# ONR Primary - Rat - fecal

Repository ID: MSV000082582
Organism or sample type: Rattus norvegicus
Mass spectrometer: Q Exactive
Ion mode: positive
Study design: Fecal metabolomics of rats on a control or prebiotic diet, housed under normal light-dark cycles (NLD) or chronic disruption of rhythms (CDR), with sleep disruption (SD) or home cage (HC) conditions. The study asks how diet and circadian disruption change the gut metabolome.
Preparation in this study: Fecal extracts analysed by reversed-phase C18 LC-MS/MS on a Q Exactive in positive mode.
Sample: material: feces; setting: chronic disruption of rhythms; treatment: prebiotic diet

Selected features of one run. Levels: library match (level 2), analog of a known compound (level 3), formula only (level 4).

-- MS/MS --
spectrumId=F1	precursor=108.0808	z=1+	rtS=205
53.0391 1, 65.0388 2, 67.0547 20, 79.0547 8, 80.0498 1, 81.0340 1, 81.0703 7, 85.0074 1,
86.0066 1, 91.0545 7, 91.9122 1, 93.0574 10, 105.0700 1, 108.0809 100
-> Composition C7H10N+; not identified further. (p = 1.00).
Peak assignments: 108.0809 C7H10N+ (precursor); 93.0574 C6H7N+•; 91.0545 C7H7+ loss of NH3; 81.0703 C6H9+ loss of HCN; 80.0498 C5H6N+ loss of C2H4; 79.0547 C6H7+ loss of CH3N; 67.0547 C5H7+ loss of C2H3N; 65.0388 C5H5+ loss of C2H5N; 53.0391 C4H5+ loss of C3H5N

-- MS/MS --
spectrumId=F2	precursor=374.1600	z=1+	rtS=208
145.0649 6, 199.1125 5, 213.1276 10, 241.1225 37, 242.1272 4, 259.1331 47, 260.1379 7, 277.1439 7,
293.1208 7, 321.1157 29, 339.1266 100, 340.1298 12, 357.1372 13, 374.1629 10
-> Unknown.

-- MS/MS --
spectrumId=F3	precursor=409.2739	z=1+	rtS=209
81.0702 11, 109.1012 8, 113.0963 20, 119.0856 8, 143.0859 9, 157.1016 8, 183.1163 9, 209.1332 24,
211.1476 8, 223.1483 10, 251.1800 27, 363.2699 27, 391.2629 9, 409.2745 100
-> Composition C27H37O3+; not identified further. (p = 0.98).
Peak assignments: 409.2745 C27H37O3+ (precursor); 391.2629 C27H35O2+ loss of H2O; 363.2699 C26H35O+ loss of CH2O2; 251.1800 C19H23+ loss of C8H14O3; 223.1483 C17H19+ loss of C10H18O3; 211.1476 C16H19+ loss of C11H18O3; 209.1332 C16H17+; 183.1163 C14H15+; 157.1016 C12H13+; 143.0859 C11H11+; 119.0856 C9H11+; 113.0963 C7H13O+; 109.1012 C8H13+; 81.0702 C6H9+

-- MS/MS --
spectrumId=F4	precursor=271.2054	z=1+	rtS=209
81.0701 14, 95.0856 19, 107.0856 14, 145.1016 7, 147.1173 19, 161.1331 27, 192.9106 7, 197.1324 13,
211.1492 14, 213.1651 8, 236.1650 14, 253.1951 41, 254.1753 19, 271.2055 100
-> Composition C19H27O+; not identified further. Likely class: Steroids and steroid derivatives. (p = 1.00).
Ranked candidates: 30% Dehydroepiandrosterone, CC12CCC3C(CC=C4CC(O)CCC43C)C1CCC2=O as [M+H-H2O]+; 7% CC12CCCC=C1CCC1C2=CCC2(C)C(=O)CCC12 as [M+H]+; 5% CC12CCC3C(C(O)C=C4CCCCC43C)C1CCC2=O as [M+H-H2O]+; 4% CC12CCC3C(CC=C4CCCC(O)C43C)C1CCC2=O as [M+H-H2O]+; 3% CC12CCC3C(CC=C4CCC(O)CC43C)C1CCC2=O as [M+H-H2O]+; 51% none of these
Peak assignments: 271.2055 C19H27O+ (precursor); 253.1951 C19H25+ loss of H2O; 211.1492 C16H19+ loss of C3H8O; 197.1324 C15H17+ loss of C4H10O; 161.1331 C12H17+ loss of C7H10O; 147.1173 C11H15+ loss of C8H12O; 145.1016 C11H13+ loss of C8H14O; 107.0856 C8H11+ loss of C11H16O; 95.0856 C7H11+ loss of C12H16O; 81.0701 C6H9+ loss of C13H18O

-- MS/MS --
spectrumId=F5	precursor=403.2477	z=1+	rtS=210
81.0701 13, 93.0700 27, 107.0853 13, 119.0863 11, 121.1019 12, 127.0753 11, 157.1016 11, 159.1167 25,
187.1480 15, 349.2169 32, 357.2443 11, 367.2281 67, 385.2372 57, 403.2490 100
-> Composition C24H35O5+; not identified further. (p = 1.00).
Peak assignments: 403.2490 C24H35O5+ (precursor); 385.2372 C24H33O4+ loss of H2O; 367.2281 C24H31O3+ loss of 2 H2O; 357.2443 C23H33O3+ loss of CH2O2; 349.2169 C24H29O2+ loss of 3 H2O; 187.1480 C14H19+; 159.1167 C12H15+; 157.1016 C12H13+; 127.0753 C7H11O2+; 121.1019 C9H13+; 119.0863 C9H11+; 107.0853 C8H11+; 93.0700 C7H9+; 81.0701 C6H9+

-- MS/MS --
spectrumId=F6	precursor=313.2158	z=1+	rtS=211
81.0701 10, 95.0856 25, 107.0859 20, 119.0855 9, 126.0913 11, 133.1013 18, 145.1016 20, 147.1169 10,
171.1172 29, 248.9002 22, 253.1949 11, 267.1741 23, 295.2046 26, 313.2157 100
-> Composition C21H29O2+; not identified further. (p = 1.00).
Peak assignments: 313.2157 C21H29O2+ (precursor); 267.1741 C19H23O+ loss of C2H6O; 253.1949 C19H25+ loss of C2H4O2; 171.1172 C13H15+ loss of C8H14O2; 147.1169 C11H15+ loss of C10H14O2; 145.1016 C11H13+ loss of C10H16O2; 133.1013 C10H13+ loss of C11H16O2; 119.0855 C9H11+ loss of C12H18O2; 107.0859 C8H11+; 95.0856 C7H11+; 81.0701 C6H9+

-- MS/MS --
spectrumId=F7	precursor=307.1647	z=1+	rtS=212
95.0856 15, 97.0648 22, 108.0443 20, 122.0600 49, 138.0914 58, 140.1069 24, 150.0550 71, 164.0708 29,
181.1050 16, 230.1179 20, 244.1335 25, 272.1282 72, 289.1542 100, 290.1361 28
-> Composition C16H23N2O4+; not identified further. (p = 0.98).
Peak assignments: 289.1542 C16H21N2O3+ loss of H2O; 272.1282 C16H18NO3+ loss of H2O + NH3; 244.1335 C15H18NO2+ loss of CH5NO2; 230.1179 C14H16NO2+ loss of C2H7NO2; 164.0708 C9H10NO2+ loss of C7H13NO2; 150.0550 C8H8NO2+ loss of C8H15NO2; 140.1069 C8H14NO+ loss of C8H9NO3; 138.0914 C8H12NO+ loss of C8H11NO3; 122.0600 C7H8NO+ loss of C9H15NO3; 108.0443 C6H6NO+ loss of C10H17NO3; 97.0648 C6H9O+; 95.0856 C7H11+

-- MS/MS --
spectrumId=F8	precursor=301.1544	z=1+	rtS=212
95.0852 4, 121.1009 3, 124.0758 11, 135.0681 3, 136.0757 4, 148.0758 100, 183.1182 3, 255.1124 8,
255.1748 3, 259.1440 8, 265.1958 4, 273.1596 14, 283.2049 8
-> Composition C17H21N2O3+; not identified further. (p = 1.00).
Peak assignments: 273.1596 C16H21N2O2+ loss of CO; 259.1440 C15H19N2O2+ loss of C2H2O; 255.1124 C15H15N2O2+ loss of C2H6O; 148.0758 C9H10NO+ loss of C8H11NO2; 124.0758 C7H10NO+ loss of C10H11NO2

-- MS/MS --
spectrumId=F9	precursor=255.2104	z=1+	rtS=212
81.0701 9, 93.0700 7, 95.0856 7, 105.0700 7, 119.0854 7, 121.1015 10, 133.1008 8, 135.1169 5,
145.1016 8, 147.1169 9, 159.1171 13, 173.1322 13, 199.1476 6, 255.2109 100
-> Composition C19H27+; not identified further. Likely class: Steroids and steroid derivatives. (p = 1.00).
Peak assignments: 255.2109 C19H27+ (precursor); 199.1476 C15H19+ loss of C4H8; 173.1322 C13H17+ loss of C6H10; 159.1171 C12H15+ loss of C7H12; 147.1169 C11H15+ loss of C8H12; 145.1016 C11H13+ loss of C8H14; 135.1169 C10H15+ loss of C9H12; 133.1008 C10H13+ loss of C9H14; 121.1015 C9H13+ loss of C10H14; 119.0854 C9H11+ loss of C10H16; 105.0700 C8H9+ loss of C11H18; 95.0856 C7H11+ loss of C12H16; 93.0700 C7H9+ loss of C12H18; 81.0701 C6H9+ loss of C13H18

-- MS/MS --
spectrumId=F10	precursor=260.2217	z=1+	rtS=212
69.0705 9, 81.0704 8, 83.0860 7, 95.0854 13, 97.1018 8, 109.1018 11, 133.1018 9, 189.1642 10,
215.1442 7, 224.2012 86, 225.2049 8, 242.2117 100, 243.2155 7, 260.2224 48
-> Ion C14H30NO3+, likely [M+H]+ of C14H29NO3; structure open. Likely class: Fatty Acyls. (p = 0.99).
Peak assignments: 260.2224 C14H30NO3+ (precursor); 242.2117 C14H28NO2+ loss of H2O; 224.2012 C14H26NO+ loss of 2 H2O; 189.1642 C14H21+ loss of H9NO3; 133.1018 C10H13+ loss of C4H17NO3; 109.1018 C8H13+ loss of C6H17NO3; 97.1018 C7H13+ loss of C7H17NO3; 95.0854 C7H11+ loss of C7H19NO3; 83.0860 C6H11+ loss of C8H19NO3; 81.0704 C6H9+ loss of C8H21NO3; 69.0705 C5H9+ loss of C9H21NO3

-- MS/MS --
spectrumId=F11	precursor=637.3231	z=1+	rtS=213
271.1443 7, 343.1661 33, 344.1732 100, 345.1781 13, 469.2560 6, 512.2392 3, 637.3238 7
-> Unassigned.

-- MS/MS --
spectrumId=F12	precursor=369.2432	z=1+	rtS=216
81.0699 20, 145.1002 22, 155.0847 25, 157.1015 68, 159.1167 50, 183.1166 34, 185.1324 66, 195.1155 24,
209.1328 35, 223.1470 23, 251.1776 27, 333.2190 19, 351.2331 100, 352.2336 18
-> Composition C24H33O3+; not identified further. Likely class: Steroids and steroid derivatives. (p = 1.00).
Peak assignments: 351.2331 C24H31O2+ loss of H2O; 209.1328 C16H17+ loss of C8H16O3; 185.1324 C14H17+ loss of C10H16O3; 183.1166 C14H15+ loss of C10H18O3; 159.1167 C12H15+; 157.1015 C12H13+; 81.0699 C6H9+

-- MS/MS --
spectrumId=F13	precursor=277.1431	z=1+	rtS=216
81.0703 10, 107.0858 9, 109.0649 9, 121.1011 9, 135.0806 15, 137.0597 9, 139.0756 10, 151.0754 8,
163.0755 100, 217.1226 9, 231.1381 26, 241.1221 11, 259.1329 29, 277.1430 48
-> Composition C16H21O4+; not identified further. (p = 0.99).
Peak assignments: 277.1430 C16H21O4+ (precursor); 259.1329 C16H19O3+ loss of H2O; 241.1221 C16H17O2+ loss of 2 H2O; 231.1381 C15H19O2+ loss of CH2O2; 217.1226 C14H17O2+ loss of C2H4O2; 163.0755 C10H11O2+ loss of C6H10O2; 151.0754 C9H11O2+ loss of C7H10O2; 139.0756 C8H11O2+ loss of C8H10O2; 137.0597 C8H9O2+ loss of C8H12O2; 135.0806 C9H11O+ loss of C7H10O3; 121.1011 C9H13+ loss of C7H8O4; 109.0649 C7H9O+ loss of C9H12O3; 107.0858 C8H11+ loss of C8H10O4; 81.0703 C6H9+ loss of C10H12O4

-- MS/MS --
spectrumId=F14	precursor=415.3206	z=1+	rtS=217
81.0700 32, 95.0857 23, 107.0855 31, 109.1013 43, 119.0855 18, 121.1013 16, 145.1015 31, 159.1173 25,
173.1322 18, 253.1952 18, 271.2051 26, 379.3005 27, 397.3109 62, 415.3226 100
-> Composition C27H43O3+; not identified further. Likely class: Steroids and steroid derivatives. (p = 1.00).
Peak assignments: 415.3226 C27H43O3+ (precursor); 397.3109 C27H41O2+ loss of H2O; 379.3005 C27H39O+ loss of 2 H2O; 271.2051 C19H27O+ loss of C8H16O2; 253.1952 C19H25+ loss of C8H18O3; 173.1322 C13H17+; 159.1173 C12H15+; 145.1015 C11H13+; 121.1013 C9H13+; 119.0855 C9H11+; 109.1013 C8H13+; 107.0855 C8H11+; 95.0857 C7H11+; 81.0700 C6H9+

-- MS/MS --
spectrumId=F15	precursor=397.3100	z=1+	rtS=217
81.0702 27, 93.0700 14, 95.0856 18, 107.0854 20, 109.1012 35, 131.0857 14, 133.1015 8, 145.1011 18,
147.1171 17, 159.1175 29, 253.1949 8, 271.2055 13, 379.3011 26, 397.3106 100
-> Composition C27H41O2+; not identified further. Likely class: Steroids and steroid derivatives. (p = 1.00).
Peak assignments: 397.3106 C27H41O2+ (precursor); 379.3011 C27H39O+ loss of H2O; 271.2055 C19H27O+ loss of C8H14O; 253.1949 C19H25+ loss of C8H16O2; 159.1175 C12H15+; 147.1171 C11H15+; 145.1011 C11H13+; 133.1015 C10H13+; 131.0857 C10H11+; 109.1012 C8H13+; 107.0854 C8H11+; 95.0856 C7H11+; 93.0700 C7H9+; 81.0702 C6H9+

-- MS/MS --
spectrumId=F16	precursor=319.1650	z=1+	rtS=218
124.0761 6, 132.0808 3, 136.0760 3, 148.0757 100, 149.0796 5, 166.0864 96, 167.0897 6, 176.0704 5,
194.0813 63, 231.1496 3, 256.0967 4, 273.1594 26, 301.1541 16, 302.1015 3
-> Ion C17H23N2O4+, likely [M+H]+ of C17H22N2O4; structure open. (p = 0.96).
Peak assignments: 301.1541 C17H21N2O3+ loss of H2O; 273.1594 C16H21N2O2+ loss of CH2O2; 256.0967 C15H14NO3+ loss of C2H9NO; 194.0813 C10H12NO3+ loss of C7H11NO; 176.0704 C10H10NO2+ loss of C7H13NO2; 166.0864 C9H12NO2+ loss of C8H11NO2; 148.0757 C9H10NO+ loss of C8H13NO3; 124.0761 C7H10NO+ loss of C10H13NO3

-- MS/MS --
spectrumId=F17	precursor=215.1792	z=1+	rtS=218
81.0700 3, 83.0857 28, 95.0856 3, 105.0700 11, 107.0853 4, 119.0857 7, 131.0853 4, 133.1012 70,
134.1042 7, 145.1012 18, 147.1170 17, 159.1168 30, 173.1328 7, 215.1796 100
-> Composition C16H23+; not identified further. (p = 1.00).
Peak assignments: 215.1796 C16H23+ (precursor); 173.1328 C13H17+ loss of C3H6; 159.1168 C12H15+ loss of C4H8; 147.1170 C11H15+ loss of C5H8; 145.1012 C11H13+ loss of C5H10; 133.1012 C10H13+ loss of C6H10; 131.0853 C10H11+ loss of C6H12; 119.0857 C9H11+ loss of C7H12; 107.0853 C8H11+ loss of C8H12; 105.0700 C8H9+ loss of C8H14; 95.0856 C7H11+ loss of C9H12; 83.0857 C6H11+ loss of C10H12; 81.0700 C6H9+ loss of C10H14

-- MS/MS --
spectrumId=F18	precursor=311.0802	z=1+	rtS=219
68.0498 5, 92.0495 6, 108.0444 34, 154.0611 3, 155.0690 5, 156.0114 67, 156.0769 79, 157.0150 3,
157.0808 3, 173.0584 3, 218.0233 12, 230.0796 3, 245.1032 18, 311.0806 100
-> Putatively Sulfadimethoxine (C12H14N4O4S, [M+H]+): COc1cc(NS(=O)(=O)c2ccc(N)cc2)nc(OC)n1 Could also be Sulfadoxine (COc1ncnc(NS(=O)(=O)c2ccc(N)cc2)c1OC). Class: Benzenoids > Benzene and substituted derivatives.
Peak assignments: 311.0806 C12H15N4O4S+ (precursor); 245.1032 C12H13N4O2+ loss of H2O2S; 218.0233 C6H8N3O4S+ loss of C6H7N; 156.0769 C6H10N3O2+ loss of C6H5NO2S; 156.0114 C6H6NO2S+ loss of C6H9N3O2; 154.0611 C6H8N3O2+ loss of C6H7NO2S; 108.0444 C6H6NO+; 92.0495 C6H6N+

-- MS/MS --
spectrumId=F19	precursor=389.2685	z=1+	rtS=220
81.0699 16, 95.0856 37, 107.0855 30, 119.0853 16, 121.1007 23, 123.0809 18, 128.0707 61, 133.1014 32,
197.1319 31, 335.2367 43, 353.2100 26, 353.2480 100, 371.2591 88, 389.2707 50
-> Composition C24H37O4+; not identified further. Likely class: Steroids and steroid derivatives. (p = 1.00).
Ranked candidates: 6% 9(11),(5beta)-Cholenic acid-3alpha-ol-12-one, CC(CCC(=O)O)C1CCC2C3CCC4CC(O)CCC4(C)C3=CC(=O)C12C as [M+H]+; 5% 3beta,7alpha,12alpha-Trihydroxychol-5-en-24-oic Acid, CC(CCC(=O)O)C1CCC2C3C(O)C=C4CC(O)CCC4(C)C3CC(O)C12C as [M+H-H2O]+; 89% none of these
Peak assignments: 389.2707 C24H37O4+ (precursor); 371.2591 C24H35O3+ loss of H2O; 353.2480 C24H33O2+ loss of 2 H2O; 335.2367 C24H31O+ loss of 3 H2O; 197.1319 C15H17+ loss of C9H20O4; 133.1014 C10H13+; 123.0809 C8H11O+; 121.1007 C9H13+; 119.0853 C9H11+; 107.0855 C8H11+; 95.0856 C7H11+; 81.0699 C6H9+

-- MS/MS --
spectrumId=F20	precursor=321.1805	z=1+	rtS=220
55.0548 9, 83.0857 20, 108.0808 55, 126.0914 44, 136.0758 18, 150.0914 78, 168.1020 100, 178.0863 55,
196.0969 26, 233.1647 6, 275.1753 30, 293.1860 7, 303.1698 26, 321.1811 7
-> Ion C17H25N2O4+, likely [M+H]+ of C17H24N2O4; structure open. (p = 0.92).
Peak assignments: 321.1811 C17H25N2O4+ (precursor); 303.1698 C17H23N2O3+ loss of H2O; 293.1860 C16H25N2O3+ loss of CO; 275.1753 C16H23N2O2+ loss of CH2O2; 233.1647 C14H21N2O+ loss of C3H4O3; 196.0969 C10H14NO3+ loss of C7H11NO; 178.0863 C10H12NO2+ loss of C7H13NO2; 168.1020 C9H14NO2+ loss of C8H11NO2; 150.0914 C9H12NO+ loss of C8H13NO3; 136.0758 C8H10NO+ loss of C9H15NO3; 126.0914 C7H12NO+ loss of C10H13NO3; 108.0808 C7H10N+; 83.0857 C6H11+; 55.0548 C4H7+

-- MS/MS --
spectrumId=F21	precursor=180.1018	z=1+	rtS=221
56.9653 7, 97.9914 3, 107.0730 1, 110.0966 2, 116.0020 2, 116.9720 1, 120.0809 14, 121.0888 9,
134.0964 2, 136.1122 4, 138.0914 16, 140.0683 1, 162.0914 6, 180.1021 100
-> Composition C10H14NO2+; not identified further. (p = 0.99).
Peak assignments: 180.1021 C10H14NO2+ (precursor); 162.0914 C10H12NO+ loss of H2O; 138.0914 C8H12NO+ loss of C2H2O; 136.1122 C9H14N+ loss of CO2; 134.0964 C9H12N+ loss of CH2O2; 121.0888 C8H11N+•; 120.0809 C8H10N+ loss of C2H4O2; 110.0966 C7H12N+ loss of C3H2O2

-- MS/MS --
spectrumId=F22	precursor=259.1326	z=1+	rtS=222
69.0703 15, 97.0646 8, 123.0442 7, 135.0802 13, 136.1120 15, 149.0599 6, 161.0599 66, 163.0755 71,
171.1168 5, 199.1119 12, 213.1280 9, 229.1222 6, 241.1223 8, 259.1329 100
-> Composition C16H19O3+; not identified further. (p = 1.00).
Peak assignments: 259.1329 C16H19O3+ (precursor); 241.1223 C16H17O2+ loss of H2O; 229.1222 C15H17O2+ loss of CH2O; 213.1280 C15H17O+ loss of CH2O2; 199.1119 C14H15O+ loss of C2H4O2; 171.1168 C13H15+ loss of C3H4O3; 163.0755 C10H11O2+ loss of C6H8O; 161.0599 C10H9O2+ loss of C6H10O; 149.0599 C9H9O2+ loss of C7H10O; 135.0802 C9H11O+ loss of C7H8O2; 123.0442 C7H7O2+ loss of C9H12O; 97.0646 C6H9O+ loss of C10H10O2; 69.0703 C5H9+ loss of C11H10O3

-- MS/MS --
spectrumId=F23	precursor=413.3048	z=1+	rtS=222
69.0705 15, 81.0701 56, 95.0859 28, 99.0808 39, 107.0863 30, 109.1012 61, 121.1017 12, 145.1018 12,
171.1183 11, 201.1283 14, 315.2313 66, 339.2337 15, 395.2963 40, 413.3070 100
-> Composition C27H41O3+; not identified further. (p = 1.00).
Peak assignments: 413.3070 C27H41O3+ (precursor); 395.2963 C27H39O2+ loss of H2O; 315.2313 C21H31O2+ loss of C6H10O; 201.1283 C14H17O+; 145.1018 C11H13+; 121.1017 C9H13+; 109.1012 C8H13+; 107.0863 C8H11+; 99.0808 C6H11O+; 95.0859 C7H11+; 81.0701 C6H9+; 69.0705 C5H9+

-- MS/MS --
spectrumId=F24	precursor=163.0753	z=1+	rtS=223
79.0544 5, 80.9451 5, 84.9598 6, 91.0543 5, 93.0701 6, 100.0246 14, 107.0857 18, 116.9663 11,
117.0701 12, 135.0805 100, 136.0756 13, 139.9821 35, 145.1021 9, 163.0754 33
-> Composition C10H11O2+; not identified further. (p = 1.00).
Peak assignments: 163.0754 C10H11O2+ (precursor); 135.0805 C9H11O+ loss of CO; 117.0701 C9H9+ loss of CH2O2; 107.0857 C8H11+ loss of C2O2; 93.0701 C7H9+ loss of C3H2O2; 91.0543 C7H7+ loss of C3H4O2; 79.0544 C6H7+ loss of C4H4O2

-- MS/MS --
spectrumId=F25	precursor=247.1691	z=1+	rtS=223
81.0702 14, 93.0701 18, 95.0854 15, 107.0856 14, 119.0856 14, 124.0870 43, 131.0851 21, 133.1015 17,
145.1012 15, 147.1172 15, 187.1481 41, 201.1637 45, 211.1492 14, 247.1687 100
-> Composition C16H23O2+; not identified further. (p = 1.00).
Peak assignments: 247.1687 C16H23O2+ (precursor); 211.1492 C16H19+ loss of 2 H2O; 201.1637 C15H21+ loss of CH2O2; 187.1481 C14H19+ loss of C2H4O2; 147.1172 C11H15+ loss of C5H8O2; 145.1012 C11H13+ loss of C5H10O2; 133.1015 C10H13+ loss of C6H10O2; 131.0851 C10H11+ loss of C6H12O2; 119.0856 C9H11+ loss of C7H12O2; 107.0856 C8H11+ loss of C8H12O2; 95.0854 C7H11+ loss of C9H12O2; 93.0701 C7H9+ loss of C9H14O2; 81.0702 C6H9+ loss of C10H14O2

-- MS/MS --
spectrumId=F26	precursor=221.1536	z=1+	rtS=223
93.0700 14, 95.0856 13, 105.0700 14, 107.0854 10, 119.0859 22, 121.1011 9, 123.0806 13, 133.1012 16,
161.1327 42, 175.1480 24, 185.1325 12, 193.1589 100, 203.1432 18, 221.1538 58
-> Composition C14H21O2+; not identified further. (p = 1.00).
Peak assignments: 221.1538 C14H21O2+ (precursor); 203.1432 C14H19O+ loss of H2O; 193.1589 C13H21O+ loss of CO; 185.1325 C14H17+ loss of 2 H2O; 175.1480 C13H19+ loss of CH2O2; 161.1327 C12H17+ loss of C2H4O2; 133.1012 C10H13+ loss of C4H8O2; 123.0806 C8H11O+ loss of C6H10O; 121.1011 C9H13+ loss of C5H8O2; 119.0859 C9H11+ loss of C5H10O2; 107.0854 C8H11+ loss of C6H10O2; 105.0700 C8H9+ loss of C6H12O2; 95.0856 C7H11+ loss of C7H10O2; 93.0700 C7H9+ loss of C7H12O2

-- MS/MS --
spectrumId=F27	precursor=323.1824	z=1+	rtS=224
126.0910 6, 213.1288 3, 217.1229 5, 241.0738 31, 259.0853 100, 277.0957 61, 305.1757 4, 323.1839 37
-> No annotation.

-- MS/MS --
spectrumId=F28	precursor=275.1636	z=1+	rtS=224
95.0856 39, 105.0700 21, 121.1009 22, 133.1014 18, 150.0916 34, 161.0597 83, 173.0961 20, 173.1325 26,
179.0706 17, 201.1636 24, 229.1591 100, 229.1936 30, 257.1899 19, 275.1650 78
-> Composition C17H23O3+; not identified further. (p = 1.00).
Peak assignments: 275.1650 C17H23O3+ (precursor); 229.1591 C16H21O+ loss of CH2O2; 201.1636 C15H21+ loss of C2H2O3; 179.0706 C10H11O3+ loss of C7H12; 173.1325 C13H17+ loss of C4H6O3; 173.0961 C12H13O+ loss of C5H10O2; 161.0597 C10H9O2+ loss of C7H14O; 133.1014 C10H13+ loss of C7H10O3; 121.1009 C9H13+ loss of C8H10O3; 105.0700 C8H9+ loss of C9H14O3; 95.0856 C7H11+ loss of C10H12O3

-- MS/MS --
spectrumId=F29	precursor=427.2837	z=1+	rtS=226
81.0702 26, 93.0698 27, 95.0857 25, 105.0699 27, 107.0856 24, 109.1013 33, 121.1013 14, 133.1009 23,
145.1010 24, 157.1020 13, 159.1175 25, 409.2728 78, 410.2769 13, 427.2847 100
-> Composition C27H39O4+; not identified further. (p = 0.98).
Peak assignments: 427.2847 C27H39O4+ (precursor); 409.2728 C27H37O3+ loss of H2O; 159.1175 C12H15+; 157.1020 C12H13+; 145.1010 C11H13+; 133.1009 C10H13+; 121.1013 C9H13+; 109.1013 C8H13+; 107.0856 C8H11+; 105.0699 C8H9+; 95.0857 C7H11+; 93.0698 C7H9+; 81.0702 C6H9+

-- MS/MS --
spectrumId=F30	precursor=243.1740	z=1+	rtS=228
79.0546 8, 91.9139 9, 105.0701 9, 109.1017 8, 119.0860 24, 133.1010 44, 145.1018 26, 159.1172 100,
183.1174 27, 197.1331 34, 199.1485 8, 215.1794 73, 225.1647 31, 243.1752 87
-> Composition C17H23O+; not identified further. (p = 1.00).
Peak assignments: 243.1752 C17H23O+ (precursor); 225.1647 C17H21+ loss of H2O; 215.1794 C16H23+ loss of CO; 199.1485 C15H19+ loss of C2H4O; 197.1331 C15H17+ loss of C2H6O; 183.1174 C14H15+ loss of C3H8O; 159.1172 C12H15+ loss of C5H8O; 145.1018 C11H13+ loss of C6H10O; 133.1010 C10H13+ loss of C7H10O; 119.0860 C9H11+ loss of C8H12O; 109.1017 C8H13+ loss of C9H10O; 105.0701 C8H9+ loss of C9H14O; 79.0546 C6H7+ loss of C11H16O

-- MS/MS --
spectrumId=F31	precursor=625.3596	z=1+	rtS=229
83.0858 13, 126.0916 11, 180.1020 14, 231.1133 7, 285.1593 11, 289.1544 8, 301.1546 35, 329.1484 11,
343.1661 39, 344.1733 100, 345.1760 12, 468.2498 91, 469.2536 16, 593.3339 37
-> Ion C34H49N4O7+, likely [M+H]+ of C34H48N4O7; structure open. Likely class: Tetrapyrroles and derivatives. (p = 0.98).
Peak assignments: 593.3339 C33H45N4O6+ loss of CH4O; 468.2498 C26H34N3O5+ loss of C8H15NO2; 344.1733 C19H24N2O4+•; 343.1661 C19H23N2O4+; 329.1484 C15H23NO7+•; 301.1546 C17H21N2O3+; 289.1544 C16H21N2O3+; 285.1593 C17H21N2O2+; 231.1133 C13H15N2O2+; 180.1020 C10H14NO2+; 126.0916 C7H12NO+; 83.0858 C6H11+

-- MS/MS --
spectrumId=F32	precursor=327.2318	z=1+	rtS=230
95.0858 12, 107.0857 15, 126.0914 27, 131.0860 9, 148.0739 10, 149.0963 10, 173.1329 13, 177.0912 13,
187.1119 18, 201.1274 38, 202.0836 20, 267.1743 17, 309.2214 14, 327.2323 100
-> Composition C22H31O2+; not identified further. (p = 0.99).
Ranked candidates for C22H30O2 [M+H]+: 11% CC(C=CC1=C(C)C2CCC2CC1(C)C)=CC=CC(C)=CC(=O)O; 89% none of these
Peak assignments: 327.2323 C22H31O2+ (precursor); 309.2214 C22H29O+ loss of H2O; 267.1743 C19H23O+ loss of C3H8O; 201.1274 C14H17O+ loss of C8H14O; 187.1119 C13H15O+ loss of C9H16O; 177.0912 C11H13O2+ loss of C11H18; 173.1329 C13H17+ loss of C9H14O2; 149.0963 C10H13O+ loss of C12H18O; 131.0860 C10H11+ loss of C12H20O2; 107.0857 C8H11+; 95.0858 C7H11+

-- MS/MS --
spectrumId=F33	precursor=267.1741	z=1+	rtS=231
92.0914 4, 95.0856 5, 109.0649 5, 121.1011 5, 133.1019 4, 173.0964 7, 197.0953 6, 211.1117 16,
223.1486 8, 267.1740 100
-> Composition C19H23O+; not identified further. (p = 1.00).
Peak assignments: 267.1740 C19H23O+ (precursor); 223.1486 C17H19+ loss of C2H4O; 211.1117 C15H15O+ loss of C4H8; 173.0964 C12H13O+ loss of C7H10; 133.1019 C10H13+ loss of C9H10O; 121.1011 C9H13+ loss of C10H10O; 109.0649 C7H9O+ loss of C12H14; 95.0856 C7H11+ loss of C12H12O
